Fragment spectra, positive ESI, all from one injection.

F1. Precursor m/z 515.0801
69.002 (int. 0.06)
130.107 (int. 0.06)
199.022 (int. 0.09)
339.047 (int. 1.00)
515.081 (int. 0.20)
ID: Composition C22H20NaO13+; not identified further. RT 4.9 min.
Candidates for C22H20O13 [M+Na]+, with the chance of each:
COc1cc(-c2oc3cc(O)cc(O)c3c(=O)c2OC2(O)C(C(=O)O)OCC(O)C2O)ccc1O (0.08)
COc1ccc(-c2oc3cc(O)cc(O)c3c(=O)c2O)cc1OC1(O)C(C(=O)O)OCC(O)C1O (0.03)
other (0.89)

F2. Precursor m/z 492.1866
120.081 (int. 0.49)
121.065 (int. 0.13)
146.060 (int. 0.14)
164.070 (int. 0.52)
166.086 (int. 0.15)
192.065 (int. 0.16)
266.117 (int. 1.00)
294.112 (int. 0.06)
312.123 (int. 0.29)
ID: Likely formula C24H29NO10 ([M+H]+, ion C24H30NO10+). RT 4.9 min.
Candidates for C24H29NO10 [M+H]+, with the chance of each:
O=C(O)C(Cc1ccccc1)NC(=O)C(O)C(OC1OC(CO)C(O)C(O)C1O)c1ccccc1 (in silico) (0.12)
other (0.88)

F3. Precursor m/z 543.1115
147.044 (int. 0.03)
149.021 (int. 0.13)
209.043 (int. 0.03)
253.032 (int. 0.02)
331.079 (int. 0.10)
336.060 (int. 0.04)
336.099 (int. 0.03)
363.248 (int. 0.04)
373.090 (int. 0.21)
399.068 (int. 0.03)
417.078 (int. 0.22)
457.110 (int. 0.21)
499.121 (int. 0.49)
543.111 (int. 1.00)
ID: Likely formula C24H24O13 ([M+Na]+, ion C24H24NaO13+). RT 5.1 min.

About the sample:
Source: Helianthus tuberosus
Acquired on: Orbitrap Fusion
Sample: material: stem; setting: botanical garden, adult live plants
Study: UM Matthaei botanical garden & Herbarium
